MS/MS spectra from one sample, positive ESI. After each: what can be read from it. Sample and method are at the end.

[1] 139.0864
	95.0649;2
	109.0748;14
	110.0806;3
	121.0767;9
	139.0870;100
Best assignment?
Ion formula C7H11N2O+; adduct and structure open. Estimated probability 0.99. RT 114 s.
Peaks: m/z 139.0870 C7H11N2O+ precursor; m/z 121.0767 C7H9N2+ (H2O lost); m/z 109.0748 C6H9N2+ (CH2O lost)

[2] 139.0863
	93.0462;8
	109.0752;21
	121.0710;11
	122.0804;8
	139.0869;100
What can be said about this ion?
Ion C7H11N2O+, likely [M+H]+ of C7H10N2O; structure open. Estimated probability 0.90. RT 118 s.
Peaks: m/z 139.0869 C7H11N2O+ precursor; m/z 109.0752 C6H9N2+ (CH2O lost); m/z 93.0462 C5H5N2+ (C2H6O lost)
Ranked candidates for C7H10N2O [M+H]+: 2-(3-methylpyrazin-2-yl)ethanol, Cc1nccnc1CCO: 9%; (1-ethenyl-5-methylpyrazol-4-yl)methanol, C=Cn1ncc(CO)c1C: 9%; [3-(methylamino)-4-pyridinyl]methanol, CNc1cnccc1CO (in silico): 3%; none of these: 79%

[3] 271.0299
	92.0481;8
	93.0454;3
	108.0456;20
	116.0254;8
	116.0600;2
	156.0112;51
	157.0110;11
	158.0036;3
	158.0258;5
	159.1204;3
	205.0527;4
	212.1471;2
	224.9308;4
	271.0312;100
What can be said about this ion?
Putatively sulfamethizole (C9H10N4O2S2, [M+H]+): Cc1nnc(NS(=O)(=O)c2ccc(N)cc2)s1. Class: Benzenoids / Benzene and substituted derivatives. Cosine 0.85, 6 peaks. RT 145 s.
Peaks: m/z 271.0312 C9H11N4O2S2+ precursor; m/z 156.0112 C6H6NO2S+ (C3H5N3S lost); m/z 108.0456 C6H6NO+ (C3H5N3OS2 lost); m/z 92.0481 C6H6N+ (C3H5N3O2S2 lost)

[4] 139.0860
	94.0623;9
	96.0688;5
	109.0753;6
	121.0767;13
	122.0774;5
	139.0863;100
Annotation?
Ion C7H11N2O+, likely [M+H]+ of C7H10N2O; structure open. Estimated probability 0.90. RT 151 s.
Peaks: m/z 139.0863 C7H11N2O+ precursor; m/z 121.0767 C7H9N2+ (H2O lost); m/z 109.0753 C6H9N2+ (CH2O lost)
Ranked candidates for C7H10N2O [M+H]+: (4-amino-5-methyl-3-pyridinyl)methanol, Cc1cncc(CO)c1N: 14%; [1-(1H-imidazol-2-yl)cyclopropyl]methanol, OCC1(c2ncc[nH]2)CC1: 6%; 2-amino-1-pyridin-3-ylethanol, NCC(O)c1cccnc1: 4%; none of these: 76%

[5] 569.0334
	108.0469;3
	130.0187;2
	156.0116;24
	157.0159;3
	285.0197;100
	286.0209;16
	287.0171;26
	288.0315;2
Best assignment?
Ion formula C20H19Cl2N8O4S2+; adduct and structure open. Class: Benzene and substituted derivatives. Estimated probability 0.99. RT 164 s.

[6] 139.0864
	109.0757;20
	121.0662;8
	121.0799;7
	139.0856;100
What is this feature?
Ion C7H11N2O+, likely [M+H]+ of C7H10N2O; structure open. Estimated probability 0.90. RT 183 s.
Peaks: m/z 139.0856 C7H11N2O+ precursor; m/z 109.0757 C6H9N2+ (CH2O lost)
Ranked candidates for C7H10N2O [M+H]+: (1-ethenyl-3-methylpyrazol-4-yl)methanol, C=Cn1cc(CO)c(C)n1: 7%; 2-(1H-imidazol-2-yl)but-3-en-1-ol, C=CC(CO)c1ncc[nH]1: 5%; 5-(3-methyloxetan-3-yl)-1H-imidazole, CC1(c2cnc[nH]2)COC1: 3%; none of these: 85%

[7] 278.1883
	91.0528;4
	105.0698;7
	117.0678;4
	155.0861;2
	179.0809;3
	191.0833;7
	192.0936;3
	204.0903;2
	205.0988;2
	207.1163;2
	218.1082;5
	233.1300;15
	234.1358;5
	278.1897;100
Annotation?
Ion formula C20H24N+; adduct and structure open. Class: Dibenzocycloheptenes. Estimated probability 1.00. RT 256 s.
Peaks: m/z 278.1897 C20H24N+ precursor; m/z 233.1300 C18H17+ (C2H7N lost); m/z 207.1163 C16H15+ (C4H9N lost); m/z 205.0988 C16H13+ (C4H11N lost); m/z 191.0833 C15H11+ (C5H13N lost); m/z 155.0861 C12H11+ (C8H13N lost); m/z 117.0678 C9H9+ (C11H15N lost); m/z 105.0698 C8H9+ (C12H15N lost); m/z 91.0528 C7H7+ (C13H17N lost)

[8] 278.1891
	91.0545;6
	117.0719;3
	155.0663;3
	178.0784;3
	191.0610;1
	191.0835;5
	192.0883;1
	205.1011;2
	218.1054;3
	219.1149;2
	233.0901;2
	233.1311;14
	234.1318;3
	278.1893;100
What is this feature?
Ion formula C20H24N+; adduct and structure open. Class: Dibenzocycloheptenes. Estimated probability 1.00. RT 257 s.
Peaks: m/z 278.1893 C20H24N+ precursor; m/z 233.1311 C18H17+ (C2H7N lost); m/z 219.1149 C17H15+ (C3H9N lost); m/z 205.1011 C16H13+ (C4H11N lost); m/z 191.0835 C15H11+ (C5H13N lost); m/z 91.0545 C7H7+ (C13H17N lost)

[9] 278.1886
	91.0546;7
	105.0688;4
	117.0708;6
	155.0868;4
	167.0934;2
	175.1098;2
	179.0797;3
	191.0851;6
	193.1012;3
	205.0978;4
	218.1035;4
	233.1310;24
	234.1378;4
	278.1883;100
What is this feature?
Ion formula C20H24N+; adduct and structure open. Class: Dibenzocycloheptenes. Estimated probability 1.00. RT 257 s.
Peaks: m/z 278.1883 C20H24N+ precursor; m/z 233.1310 C18H17+ (C2H7N lost); m/z 193.1012 C15H13+ (C5H11N lost); m/z 191.0851 C15H11+ (C5H13N lost); m/z 155.0868 C12H11+ (C8H13N lost); m/z 117.0708 C9H9+ (C11H15N lost); m/z 105.0688 C8H9+ (C12H15N lost); m/z 91.0546 C7H7+ (C13H17N lost)

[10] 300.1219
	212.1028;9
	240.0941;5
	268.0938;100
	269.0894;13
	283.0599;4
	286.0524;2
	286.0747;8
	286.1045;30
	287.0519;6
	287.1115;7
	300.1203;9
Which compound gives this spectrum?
Ion C17H18NO4+, likely [M+H]+ of C17H17NO4; structure open. Estimated probability 0.94. RT 280 s.
Peaks: m/z 300.1203 C17H18NO4+ precursor; m/z 286.1045 C16H16NO4+ (CH2 lost); m/z 268.0938 C16H14NO3+ (CH4O lost)
Ranked candidates for C17H17NO4 [M+H]+: COC(=O)c1cc2cc3c4c(c2oc1=O)CCCN4CCC3 (in silico): 20%; none of these: 80%

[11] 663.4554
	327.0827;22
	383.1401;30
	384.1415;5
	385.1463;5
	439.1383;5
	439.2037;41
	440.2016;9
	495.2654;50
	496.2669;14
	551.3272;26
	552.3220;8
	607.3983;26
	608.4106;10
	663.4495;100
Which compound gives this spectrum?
Tentative: Tris(2,4-di-tert-butylphenyl)phosphate (C42H63O4P, [M+H]+), CC(C)(C)c1ccc(OP(=O)(Oc2ccc(C(C)(C)C)cc2C(C)(C)C)Oc2ccc(C(C)(C)C)cc2C(C)(C)C)c(C(C)(C)C)c1, or a close isomer. Belongs to Organic acids and derivatives / Organic phosphoric acids and derivatives. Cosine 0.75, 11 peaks. RT 540 s.
Peaks: m/z 663.4495 C42H64O4P+ precursor; m/z 551.3272 C34H48O4P+ (C8H16 lost); m/z 495.2654 C30H40O4P+ (C12H24 lost); m/z 439.2037 C26H32O4P+; m/z 383.1401 C22H24O4P+

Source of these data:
MS platform: maXis
Study design: Staphylococcus strains isolated from healthy human skin were cultured and their extracts analysed by LC-MS/MS. The data were used to find non-ribosomal peptides (e.g. lugdunin) by matching spectra to genomes. Some extracts were cleaned with a phospholipid removal kit and others were not.
Run type: pooled QC
Project: Staphylococcus healthy skin isolates
